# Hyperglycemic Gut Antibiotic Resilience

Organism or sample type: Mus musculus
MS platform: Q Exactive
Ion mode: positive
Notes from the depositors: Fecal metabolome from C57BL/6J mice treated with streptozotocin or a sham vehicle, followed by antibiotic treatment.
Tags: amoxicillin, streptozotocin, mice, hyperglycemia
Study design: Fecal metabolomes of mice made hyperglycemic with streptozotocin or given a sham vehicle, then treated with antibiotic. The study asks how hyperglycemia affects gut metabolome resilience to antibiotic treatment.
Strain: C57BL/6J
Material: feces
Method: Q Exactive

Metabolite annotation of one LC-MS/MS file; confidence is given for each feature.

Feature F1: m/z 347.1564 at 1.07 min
70.029	2529 (C3H4NO+)
72.081	9999 (C4H10N+)
74.023	1013 (C2H4NO2+)
87.055	1193 (C3H7N2O+)
141.102	1127 (C7H13N2O+)
152.070	960 (C8H10NO2+ (C5H13N3O5 lost))
175.108	912 (C7H15N2O3+ (C6H8N2O4 lost))
185.055	1138 (C7H9N2O4+ (C6H14N2O3 lost))
230.077	2495 (C8H12N3O5+ (C5H11NO2 lost))
284.124	1181 (C12H18N3O5+ (CH5NO2 lost))
Result: Likely formula C13H22N4O7 ([M+H]+, ion C13H23N4O7+). Confidence 0.97.

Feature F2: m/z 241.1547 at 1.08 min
58.065	1268 (C3H8N+ (C9H13NO3 lost))
70.065	631 (C4H8N+ (C8H13NO3 lost))
84.044	370 (C4H6NO+ (C8H15NO2 lost))
84.081	1054 (C5H10N+ (C7H11NO3 lost))
98.096	178 (C6H12N+ (C6H9NO3 lost))
116.070	91 (C5H10NO2+ (C7H11NO lost))
128.107	294 (C7H14NO+ (C5H7NO2 lost))
130.050	113 (C5H8NO3+ (C7H13N lost))
196.096	383 (C10H14NO3+ (C2H7N lost))
241.154	9999 (C12H21N2O3+ (precursor))
Result: Composition C12H21N2O3+; not identified further. Likely class: Carboxylic acids and derivatives. Confidence 1.00.
Candidates, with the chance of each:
N,N-dimethyl-prolyl-proline, C[N+]1(C)CCCC1C(=O)N1CCCC1C(=O)O as [M]+, p=0.30
CN(C)CCC=CC(=O)N1CCCC1C(=O)O as [M+H]+ (in silico), p=0.03
other, p=0.67

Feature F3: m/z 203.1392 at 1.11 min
69.070	711 (C5H9+ (C4H10N2O3 lost))
72.044	415 (C3H6NO+ (C6H13NO2 lost))
86.096	9999 (C5H12N+ (C4H7NO3 lost))
114.055	1023 (C5H8NO2+ (C4H11NO lost))
130.065	646
157.076	1359
Result: Likely formula C9H18N2O3 ([M+H]+, ion C9H19N2O3+). Likely class: Carboxylic acids and derivatives. Confidence 0.96.
Candidates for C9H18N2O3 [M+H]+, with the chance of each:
Ala-Ile, CCC(C)C(NC(=O)C(C)N)C(=O)O, p=0.23
Ala-Leu, CC(C)CC(NC(=O)C(C)N)C(=O)O, p=0.04
other, p=0.73

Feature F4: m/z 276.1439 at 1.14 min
70.065	2344 (C4H8N+)
84.044	2546 (C4H6NO+ (C8H16O5 lost))
86.096	4577 (C5H12N+ (C7H10O6 lost))
88.039	2658 (C3H6NO2+ (C9H16O4 lost))
97.028	2291 (C5H5O2+ (C7H17NO4 lost))
126.055	2561 (C6H8NO2+ (C6H14O4 lost))
138.055	9999 (C7H8NO2+ (C5H14O4 lost))
230.138	5698 (C11H20NO4+ (CH2O2 lost))
258.133	5458 (C12H20NO5+ (H2O lost))
276.143	9145 (C12H22NO6+ (precursor))
Result: Composition C12H22NO6+; not identified further. Confidence 1.00.

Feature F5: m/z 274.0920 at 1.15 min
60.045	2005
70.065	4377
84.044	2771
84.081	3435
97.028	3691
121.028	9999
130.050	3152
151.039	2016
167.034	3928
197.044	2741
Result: Unassigned.

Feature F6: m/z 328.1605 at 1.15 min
69.034	2088 (C4H5O+)
70.065	5698
85.028	2450 (C4H5O2+)
86.060	2475
87.044	9999 (C4H7O2+)
97.028	2064 (C5H5O2+)
111.044	5746 (C6H7O2+)
129.055	3405 (C6H9O3+ (C6H17NO6 lost))
147.065	2348 (C6H11O4+ (C6H15NO5 lost))
231.134	2456
Result: Composition C12H26NO9+; not identified further. Confidence 0.99.

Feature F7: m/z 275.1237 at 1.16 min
70.065	9999 (C4H8N+)
84.044	832 (C4H6NO+ (C7H13NO5 lost))
84.081	1650 (C5H10N+ (C6H9NO6 lost))
112.076	7416 (C6H10NO+ (C5H9NO5 lost))
115.087	443 (C5H11N2O+ (C6H8O5 lost))
116.071	588 (C5H10NO2+ (C6H9NO4 lost))
142.123	549 (C8H16NO+ (C3H3NO5 lost))
175.108	504 (C7H15N2O3+ (C4H4O3 lost))
197.092	1076 (C9H13N2O3+ (C2H6O3 lost))
257.113	940 (C11H17N2O5+ (H2O lost))
Result: Likely formula C11H18N2O6 ([M+H]+, ion C11H19N2O6+). Likely class: Carboxylic acids and derivatives. Confidence 0.97.
Candidates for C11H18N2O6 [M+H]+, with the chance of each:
CC(=O)NCCCC(NC(=O)CCC(=O)O)C(=O)O (in silico), p=0.19
CC(=O)NC(CCCNC(=O)CCC(=O)O)C(=O)O (in silico), p=0.05
other, p=0.76

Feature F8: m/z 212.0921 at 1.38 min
70.065	546 (C4H8N+ (C6H6O4 lost))
87.044	6264 (C4H7O2+ (C6H7NO2 lost))
98.060	477 (C5H8NO+ (C5H6O3 lost))
125.071	524
126.055	8622 (C6H8NO2+ (C4H6O2 lost))
138.055	348 (C7H8NO2+ (C3H6O2 lost))
166.086	445 (C9H12NO2+ (CH2O2 lost))
194.080	535 (C10H12NO3+ (H2O lost))
195.077	840
212.091	9999 (C10H14NO4+ (precursor))
Result: Likely formula C10H13NO4 ([M+H]+, ion C10H14NO4+). Confidence 0.88.
Candidates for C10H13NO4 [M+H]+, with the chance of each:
4-(3-hydroxy-2-methyl-4-oxo-1-pyridinyl)butanoic acid, Cc1c(O)c(=O)ccn1CCCC(=O)O, p=0.12
4-[5-hydroxy-2-(hydroxymethyl)pyridin-1-ium-1-yl]butanoate, O=C([O-])CCC[n+]1cc(O)ccc1CO, p=0.04
other, p=0.84

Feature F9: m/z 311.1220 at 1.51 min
70.065	2942
84.044	7089 (C4H6NO+)
84.081	5019
119.049	3073 (C8H7O+ (C6H12N2O5 lost))
120.056	2917
123.044	4504 (C7H7O2+ (C7H12N2O4 lost))
136.076	9999 (C8H10NO+ (C6H9NO5 lost))
165.055	7123 (C9H9O3+ (C5H10N2O3 lost))
166.061	6249
182.081	8012 (C9H12NO3+ (C5H7NO3 lost))
Result: Level 3: C14H18N2O6 | [M+H]+ | Glutamyltyrosine or isomer | NC(CCC(=O)NC(Cc1ccc(O)cc1)C(=O)O)C(=O)O Alternative with the same formula: alpha-Glutamyl-Tyrosine (NC(CCC(=O)O)C(=O)NC(Cc1ccc(O)cc1)C(=O)O). Belongs to Organic acids and derivatives > Carboxylic acids and derivatives.

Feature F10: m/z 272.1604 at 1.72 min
70.065	9999 (C4H8N+)
72.081	4668 (C4H10N+)
85.039	1670 (C3H5N2O+ (C9H17NO3 lost))
99.092	1936 (C5H11N2+ (C7H11NO4 lost))
116.070	3154 (C5H10NO2+ (C7H12N2O2 lost))
127.087	8778 (C6H11N2O+ (C6H11NO3 lost))
155.081	3733 (C7H11N2O2+ (C5H11NO2 lost))
197.092	5844 (C9H13N2O3+ (C3H9NO lost))
227.102	3132 (C10H15N2O4+ (C2H7N lost))
272.160	1577 (C12H22N3O4+ (precursor))
Result: Tentative composition C12H22N3O4+. Confidence 0.59.

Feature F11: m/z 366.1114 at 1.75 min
70.065	1841 (C4H8N+)
84.081	1319
86.006	680 (C3H4NS+)
110.071	2561
114.001	9999 (C4H4NOS+)
134.060	2469 (C8H8NO+)
156.077	975
160.043	900 (C6H10NO2S+)
180.048	738 (C9H10NOS+ (C7H10N2O4 lost))
208.042	2107 (C10H10NO2S+ (C6H10N2O3 lost))
Result: C16H19N3O5S, [M+H]+: Amoxicillin or an isomer (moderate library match). CC1(C)SC2C(NC(=O)C(N)c3ccc(O)cc3)C(=O)N2C1C(=O)O. (Organoheterocyclic compounds / Lactams)

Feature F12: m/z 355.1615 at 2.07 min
70.065	3896 (C4H8N+)
84.044	5385 (C4H6NO+)
84.081	1317 (C5H10N+)
116.071	9999 (C5H10NO2+)
129.066	2114 (C5H9N2O2+)
212.103	454 (C9H14N3O3+ (C6H9NO3 lost))
227.103	442 (C10H15N2O4+ (C5H8N2O2 lost))
240.097	1656 (C10H14N3O4+ (C5H9NO2 lost))
Result: Likely formula C15H22N4O6 ([M+H]+, ion C15H23N4O6+). Likely class: Polypeptides. Confidence 0.98.
Candidates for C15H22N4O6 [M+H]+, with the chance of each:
NC(=O)CCC(NC(=O)C1CCC(=O)N1)C(=O)N1CCCC1C(=O)O (in silico), p=0.22
other, p=0.78

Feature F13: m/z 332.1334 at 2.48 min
70.065	2308
72.081	3520
84.081	3371
85.028	9999 (C4H5O2+)
86.096	4440
97.028	2976 (C5H5O2+)
105.033	2575 (C7H5O+)
107.049	4235 (C7H7O+)
127.039	2632 (C6H7O3+)
145.050	4277 (C6H9O4+ (C8H13NO4 lost))
Result: Composition C14H22NO8+; not identified further. Confidence 1.00.

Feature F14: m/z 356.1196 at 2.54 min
70.065	1332 (C4H8N+)
82.065	431 (C5H8N+)
84.044	526 (C4H6NO+)
84.081	1041 (C5H10N+)
116.070	1341 (C5H10NO2+)
178.072	9999 (C7H8N5O+ (C6H10O6 lost))
224.078	9203 (C8H10N5O3+ (C5H8O4 lost))
Result: Likely formula C13H17N5O7 ([M+H]+, ion C13H18N5O7+). Likely class: Purine nucleosides. Confidence 0.95.
Candidates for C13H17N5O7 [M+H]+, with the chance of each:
CC(Nc1nc(O)c2ncn(C3OC(CO)C(O)C3O)c2n1)C(=O)O, p=0.39
CC(C(=O)O)C12N=CN(C3OC(CO)C(O)C3O)C1=NC(=N)NC2=O, p=0.04
other, p=0.57

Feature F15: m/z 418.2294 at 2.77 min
74.060	4799 (C3H8NO+)
86.096	7592 (C5H12N+)
87.055	4399 (C3H7N2O+)
101.071	2949 (C4H9N2O+)
124.039	4231 (C6H6NO2+)
170.045	2971 (C7H8NO4+)
187.071	3625 (C7H11N2O4+)
187.144	9999 (C9H19N2O2+)
204.098	9809 (C7H14N3O4+)
215.139	3593 (C10H19N2O3+)
Result: Likely formula C17H31N5O7 ([M+H]+, ion C17H32N5O7+). Likely class: Polypeptides. Confidence 0.98.
Candidates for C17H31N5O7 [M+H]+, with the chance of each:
CC(C)CC(NC(=O)C(N)C(C)O)C(=O)NC(CC(N)=O)C(=O)NC(C)C(=O)O (in silico), p=0.10
CCC(C)C(NC(=O)C(N)C(C)O)C(=O)NC(CC(N)=O)C(=O)NC(C)C(=O)O (in silico), p=0.04
other, p=0.86

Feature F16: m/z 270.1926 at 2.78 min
70.065	712 (C4H8N+)
86.096	1041 (C5H12N+ (C7H12N4O2 lost))
98.060	3003 (C5H8NO+ (C7H16N4O lost))
138.128	657 (C9H16N+ (C3H8N4O2 lost))
140.071	940 (C7H10NO2+ (C5H14N4 lost))
166.122	838 (C10H16NO+ (C2H8N4O lost))
183.149	3598 (C10H19N2O+ (C2H5N3O lost))
211.144	7338 (C11H19N2O2+ (CH5N3 lost))
253.165	931 (C12H21N4O2+ (NH3 lost))
270.192	9999 (C12H24N5O2+ (precursor))
Result: Likely formula C12H23N5O2 ([M+H]+, ion C12H24N5O2+). Likely class: Carboxylic acids and derivatives. Confidence 0.99.
Candidates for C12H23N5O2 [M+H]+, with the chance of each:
cyclo(L-Leu-Arg), CC(C)CC1NC(=O)C(CCCNC(=N)N)NC1=O, p=0.44
CCC(C)C1NC(=O)C(CCCNC(=N)N)NC1=O (in silico), p=0.07
other, p=0.49

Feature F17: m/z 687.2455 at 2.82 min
70.065	9999 (C4H8N+)
74.060	1045 (C3H8NO+)
199.107	746 (C9H15N2O3+)
227.102	1349 (C10H15N2O4+)
235.092	763 (C8H15N2O6+)
324.118	657 (C14H18N3O6+)
328.150	699 (C14H22N3O6+)
453.159	606
461.186	845
554.207	795
Result: Likely formula C27H38N6O15 ([M+H]+, ion C27H39N6O15+). Likely class: Peptidomimetics. Confidence 0.98.
Candidates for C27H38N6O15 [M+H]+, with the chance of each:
CC(O)C(NC(=O)C(CCC(=O)O)NC(=O)C1CCCN1C(=O)C(CC(=O)O)NC(=O)C1CCC(=O)N1)C(=O)NC(CC(=O)O)C(=O)O (in silico), p=0.20
other, p=0.80

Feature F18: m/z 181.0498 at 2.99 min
65.039	2130 (C5H5+ (C4H4O4 lost))
67.054	1003 (C5H7+ (C4H2O4 lost))
82.041	1023
85.028	1362 (C4H5O2+ (C5H4O2 lost))
97.065	650 (C6H9O+ (C3O3 lost))
108.021	523 (C6H4O2+•)
110.036	1035 (C6H6O2+•)
125.060	531 (C7H9O2+ (C2O2 lost))
171.065	1721
181.049	9999 (C9H9O4+ (precursor))
Result: Composition C9H9O4+; not identified further. Likely class: Benzene and substituted derivatives. May be an in-source fragment. Confidence 1.00.

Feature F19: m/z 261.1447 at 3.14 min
56.050	1640 (C3H6N+)
84.044	9257 (C4H6NO+ (C7H15NO4 lost))
86.096	9999 (C5H12N+ (C6H9NO5 lost))
130.050	1384 (C5H8NO3+ (C6H13NO2 lost))
132.102	6044 (C6H14NO2+ (C5H7NO3 lost))
146.060	1255
150.058	1578
167.081	1605
188.070	1283
261.144	2230 (C11H21N2O5+ (precursor))
Result: Tentative: gamma-Glutamylleucine (C11H20N2O5, [M+H]+), CC(C)CC(N=C(O)CCC(N)C(=O)O)C(=O)O, or a close isomer. Compound class: Carboxylic acids and derivatives.

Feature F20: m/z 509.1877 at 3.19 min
70.065	2466 (C4H8N+)
84.081	1000 (C5H10N+)
88.039	983 (C3H6NO2+)
91.054	1088 (C7H7+)
116.071	3261 (C5H10NO2+)
119.049	942 (C8H7O+)
136.076	9999 (C8H10NO+)
231.061	865 (C8H11N2O6+)
279.133	869 (C14H19N2O4+)
394.124	932 (C17H20N3O8+ (C5H9NO2 lost))
Result: Likely formula C22H28N4O10 ([M+H]+, ion C22H29N4O10+). Confidence 0.99.
Candidates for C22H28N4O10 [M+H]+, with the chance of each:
NC(CC(=O)O)C(=O)NC(CC(=O)O)C(=O)NC(Cc1ccc(O)cc1)C(=O)N1CCCC1C(=O)O (in silico), p=0.22
other, p=0.78

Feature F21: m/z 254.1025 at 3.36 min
76.039	1377 (C2H6NO2+ (C10H10O3 lost))
137.060	9999 (C8H9O2+ (C4H7NO3 lost))
179.070	2043 (C10H11O3+ (C2H5NO2 lost))
Result: Likely formula C12H15NO5 ([M+H]+, ion C12H16NO5+). Likely class: Carboxylic acids and derivatives. Confidence 0.98.
Candidates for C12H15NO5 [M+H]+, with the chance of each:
2-[3-(4-hydroxy-3-methoxyphenyl)propanoylamino]acetic acid, COc1cc(CCC(=O)NCC(=O)O)ccc1O (in silico), p=0.15
other, p=0.85

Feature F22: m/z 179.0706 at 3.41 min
60.044	403
91.054	1149 (C7H7+ (C3H4O3 lost))
92.057	1290
119.049	363 (C8H7O+ (C2H4O2 lost))
122.036	284
137.060	6161 (C8H9O2+ (C2H2O lost))
138.055	529
151.075	256 (C9H11O2+ (CO lost))
164.047	861 (C9H8O3+•)
179.070	9999 (C10H11O3+ (precursor))
Result: Composition C10H11O3+; not identified further. Confidence 1.00.

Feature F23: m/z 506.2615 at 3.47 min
70.065	9999 (C4H8N+)
84.044	1567 (C4H6NO+)
116.071	1496 (C5H10NO2+)
119.073	2654 (C8H9N+•)
136.076	4836 (C8H10NO+)
233.128	1533 (C13H17N2O2+)
246.144	1445 (C10H20N3O4+)
315.133	3481 (C17H19N2O4+ (C7H17N3O3 lost))
389.181	1589 (C19H25N4O5+ (C5H11NO2 lost))
506.261	1669 (C24H36N5O7+ (precursor))
Result: Likely formula C24H35N5O7 ([M+H]+, ion C24H36N5O7+). Likely class: Polypeptides. Confidence 0.93.
Candidates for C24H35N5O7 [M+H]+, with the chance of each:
CC(C)C(NC(=O)C(CCC(N)=O)NC(=O)C(Cc1ccc(O)cc1)NC(=O)C1CCCN1)C(=O)O (in silico), p=0.22
other, p=0.78

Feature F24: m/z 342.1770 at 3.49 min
70.065	1632
84.081	1682
85.028	1445 (C4H5O2+)
86.096	2971
99.080	1850 (C6H11O+)
109.065	1682 (C7H9O+)
110.071	1857
117.091	9999 (C6H13O2+)
127.075	4277 (C7H11O2+)
163.096	3676 (C7H15O4+ (C6H13NO5 lost))
Result: Composition C13H28NO9+; not identified further. Likely class: Fatty Acyls. Confidence 0.99.

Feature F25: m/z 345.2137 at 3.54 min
70.065	2610 (C4H8N+)
72.081	5214 (C4H10N+)
84.081	1498 (C5H10N+)
86.096	9999 (C5H12N+)
116.071	3208 (C5H10NO2+)
141.102	2184 (C7H13N2O+)
183.113	1582 (C9H15N2O2+ (C6H14N2O3 lost))
186.123	3361 (C8H16N3O2+ (C7H13NO3 lost))
200.139	6308 (C9H18N3O2+ (C6H11NO3 lost))
228.134	2795 (C10H18N3O3+ (C5H11NO2 lost))
Result: Likely formula C15H28N4O5 ([M+H]+, ion C15H29N4O5+). Confidence 0.95.
Candidates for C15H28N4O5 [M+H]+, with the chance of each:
Asn-Val-Ile, CCC(C)C(NC(=O)C(NC(=O)C(N)CC(N)=O)C(C)C)C(=O)O, p=0.11
Asn-Val-Leu, CC(C)CC(NC(=O)C(NC(=O)C(N)CC(N)=O)C(C)C)C(=O)O, p=0.05
other, p=0.84

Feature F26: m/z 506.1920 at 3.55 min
70.065	9999 (C4H8N+)
84.044	1565 (C4H6NO+)
84.081	3877 (C5H10N+)
86.096	1767 (C5H12N+)
116.071	1500 (C5H10NO2+)
119.073	2922 (C8H9N+•)
136.076	4929 (C8H10NO+)
228.134	1579 (C10H18N3O3+)
269.128	1647 (C16H17N2O2+)
315.133	3420 (C17H19N2O4+ (C10H9NO3 lost))
Result: Likely formula C27H27N3O7 ([M+H]+, ion C27H28N3O7+). Likely class: Carboxylic acids and derivatives. Confidence 0.90.
Candidates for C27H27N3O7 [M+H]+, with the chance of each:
NC1Cc2ccc(O)c(c2)Oc2ccc(cc2)CC(C(=O)O)NC(=O)C(Cc2ccc(O)cc2)NC1=O (in silico), p=0.12
other, p=0.88

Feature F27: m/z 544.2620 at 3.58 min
70.065	5805 (C4H8N+)
84.044	5458 (C4H6NO+)
86.096	9999 (C5H12N+)
102.055	4580 (C4H8NO2+)
116.071	4035 (C5H10NO2+)
130.050	4970 (C5H8NO3+)
141.066	3237 (C6H9N2O2+)
169.061	3147 (C7H9N2O3+)
187.071	6850 (C7H11N2O4+)
429.197	6230 (C18H29N4O8+ (C5H9NO2 lost))
Result: Likely formula C23H37N5O10 ([M+H]+, ion C23H38N5O10+). Likely class: Carboxylic acids and derivatives. Confidence 0.98.

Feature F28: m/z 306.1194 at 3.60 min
69.070	2502 (C5H9+)
84.081	1135 (C5H10N+)
86.096	9999 (C5H12N+)
128.034	1269 (C5H6NO3+ (C7H14O5 lost))
129.018	1330 (C5H5O4+ (C7H15NO4 lost))
138.019	1565 (C6H4NO3+ (C6H16O5 lost))
196.096	1245 (C10H14NO3+ (C2H6O5 lost))
224.091	1691 (C11H14NO4+ (CH6O4 lost))
242.102	4028 (C11H16NO5+ (CH2O2 + H2O lost))
260.112	5449 (C11H18NO6+ (CH2O2 lost))
Result: Likely formula C12H19NO8 ([M+H]+, ion C12H20NO8+). Likely class: Carboxylic acids and derivatives. Confidence 0.96.
Candidates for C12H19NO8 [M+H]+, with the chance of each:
CCC(C)C(NC(=O)CC(O)(CC(=O)O)C(=O)O)C(=O)O (in silico), p=0.09
CCC(C)C(NC(=O)C(O)(CC(=O)O)CC(=O)O)C(=O)O (in silico), p=0.06
other, p=0.85

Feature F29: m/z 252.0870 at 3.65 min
89.038	608 (C7H5+ (C5H9NO5 lost))
117.033	2500 (C8H5O+ (C4H9NO4 lost))
145.028	5580 (C9H5O2+ (C3H9NO3 lost))
149.059	1012 (C9H9O2+ (C3H5NO3 lost))
177.054	9999 (C10H9O3+ (C2H5NO2 lost))
Result: Composition C12H14NO5+; not identified further. Confidence 0.99.

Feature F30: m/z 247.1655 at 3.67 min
56.050	1721 (C3H6N+ (C8H17NO4 lost))
58.065	602 (C3H8N+ (C8H15NO4 lost))
74.060	8827 (C3H8NO+ (C8H15NO3 lost))
84.044	888 (C4H6NO+ (C7H17NO3 lost))
86.096	9999 (C5H12N+ (C6H11NO4 lost))
101.071	411 (C4H9N2O+ (C7H14O3 lost))
146.117	9023 (C7H16NO2+ (C4H7NO2 lost))
187.144	1987 (C9H19N2O2+ (C2H4O2 lost))
229.155	630 (C11H21N2O3+ (H2O lost))
247.165	2411 (C11H23N2O4+ (precursor))
Result: Level 3: related to the [M+H]+ ion of Thr-Ile, CCC(C)C(NC(=O)C(N)C(C)O)C(=O)O, with +CH2 (+14.0157 Da). Formula C11H22N2O4, [M+H]+. Suggests one more CH2 (methylated form or homolog). The scaffold is a hypothesis.

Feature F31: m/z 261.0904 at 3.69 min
84.044	3464 (C4H6NO+ (C6H11NO3S lost))
86.006	4865 (C3H4NS+ (C7H13NO4 lost))
86.096	9003 (C5H12N+ (C5H5NO4S lost))
116.016	8847 (C4H6NOS+ (C6H11NO3 lost))
140.053	3017 (C7H10NS+ (C3H7NO4 lost))
143.027	4465 (C5H7N2OS+ (C5H10O3 lost))
162.022	2954 (C5H8NO3S+ (C5H9NO lost))
189.033	2580 (C6H9N2O3S+ (C4H8O lost))
243.079	9999 (C10H15N2O3S+ (H2O lost))
261.089	7861 (C10H17N2O4S+ (precursor))
Result: Likely formula C10H16N2O4S ([M+H]+, ion C10H17N2O4S+). Likely class: Carboxylic acids and derivatives. Confidence 0.75.

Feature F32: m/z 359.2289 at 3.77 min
69.070	801 (C5H9+)
70.065	974 (C4H8N+)
72.081	1235 (C4H10N+)
84.044	1315 (C4H6NO+)
86.096	9999 (C5H12N+)
116.070	961 (C5H10NO2+)
131.118	1037 (C6H15N2O+)
225.123	751 (C11H17N2O3+ (C5H14N2O2 lost))
228.134	1254 (C10H18N3O3+ (C6H13NO2 lost))
242.149	2954 (C11H20N3O3+ (C5H11NO2 lost))
Result: Likely formula C16H30N4O5 ([M+H]+, ion C16H31N4O5+). Likely class: Carboxylic acids and derivatives. Confidence 0.98.
Candidates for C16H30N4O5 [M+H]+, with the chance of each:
Ile-Gln-Val, CCC(C)C(N)C(=O)NC(CCC(N)=O)C(=O)NC(C(=O)O)C(C)C, p=0.49
other, p=0.51

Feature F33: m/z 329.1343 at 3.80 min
57.070	9999 (C4H9+)
70.065	3125 (C4H8N+)
84.081	1599 (C5H10N+)
125.035	3840 (C5H5N2O2+)
139.050	1786 (C6H7N2O2+ (C8H14O5 lost))
155.045	2795 (C6H7N2O3+ (C8H14O4 lost))
163.050	1618 (C8H7N2O2+ (C6H14O5 lost))
179.045	5454 (C8H7N2O3+ (C6H14O4 lost))
191.045	4946
209.055	5297 (C9H9N2O4+ (C5H12O3 lost))
Result: Likely formula C14H20N2O7 ([M+H]+, ion C14H21N2O7+). Confidence 0.97.

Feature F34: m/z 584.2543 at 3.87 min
70.065	3840
84.081	2812
137.096	4846 (C9H13O+)
145.028	5605 (C9H5O2+)
161.096	7655 (C11H13O+)
165.091	8891 (C10H13O2+)
177.054	9999 (C10H9O3+)
207.101	7040 (C12H15O3+)
225.112	5585 (C12H17O4+)
387.165	3152 (C18H27O9+ (C6H15NO6 lost))
Result: Composition C24H42NO15+; not identified further. Confidence 0.99.

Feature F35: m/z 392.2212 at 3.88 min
56.050	4807 (C3H6N+)
70.065	3098 (C4H8N+)
74.060	4716 (C3H8NO+)
86.096	9301 (C5H12N+)
102.055	3708 (C4H8NO2+)
120.081	5971 (C8H10N+)
169.133	3852 (C9H17N2O+)
170.117	3352 (C9H16NO2+)
215.139	9999 (C10H19N2O3+ (C7H15NO2S lost))
233.132	5400 (C10H21N2O2S+ (C7H13NO3 lost))
Result: Likely formula C17H33N3O5S ([M+H]+, ion C17H34N3O5S+). Confidence 0.97.

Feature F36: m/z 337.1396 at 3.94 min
84.044	4949 (C4H6NO+)
84.081	2315 (C5H10N+)
120.081	9999 (C8H10N+)
130.050	7641 (C5H8NO3+)
144.102	1054 (C7H14NO2+ (C9H7NO4 lost))
166.086	2882 (C9H12NO2+ (C7H9NO4 lost))
186.091	2690 (C12H12NO+ (C4H9NO5 lost))
232.096	1132 (C13H14NO3+ (C3H7NO3 lost))
255.080	9816
257.096	1275
Result: Likely formula C16H20N2O6 ([M+H]+, ion C16H21N2O6+). Likely class: Carboxylic acids and derivatives. Confidence 0.96.
Candidates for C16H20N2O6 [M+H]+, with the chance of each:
CC(=O)NC(CCC(=O)NC(Cc1ccccc1)C(=O)O)C(=O)O (in silico), p=0.16
CC(=O)NC(Cc1ccccc1)C(=O)NC(CCC(=O)O)C(=O)O, p=0.07
other, p=0.77

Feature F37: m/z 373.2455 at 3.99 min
84.081	1593 (C5H10N+)
86.096	9999 (C5H12N+)
132.102	859 (C6H14NO2+)
143.118	1539 (C7H15N2O+)
157.133	3791 (C8H17N2O+)
181.049	1322 (C9H9O4+ (C8H24N4O lost))
185.128	2693 (C9H17N2O2+ (C8H16N2O3 lost))
189.123	2237 (C8H17N2O3+ (C9H16N2O2 lost))
242.149	565 (C11H20N3O3+ (C6H13NO2 lost))
355.227	556
Result: Likely formula C17H32N4O5 ([M+H]+, ion C17H33N4O5+). Likely class: Polypeptides. Confidence 0.95.

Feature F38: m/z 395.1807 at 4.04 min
70.065	657 (C4H8N+)
84.081	1539 (C5H10N+)
91.054	1969 (C7H7+)
119.049	2710 (C8H7O+)
120.081	886 (C8H10N+)
129.102	525 (C6H13N2O+)
147.044	2722 (C9H7O2+)
175.039	5175 (C10H7O3+)
189.124	889 (C8H17N2O3+)
207.065	9999 (C11H11O4+ (C8H16N2O3 lost))
Result: Likely formula C19H26N2O7 ([M+H]+, ion C19H27N2O7+). Likely class: Cinnamic acids and derivatives. Confidence 0.99.
Candidates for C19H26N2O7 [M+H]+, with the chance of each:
COc1cc(C=CC(=O)NCCCCC(NC(C)=O)C(=O)O)cc(OC)c1O (in silico), p=0.20
other, p=0.80
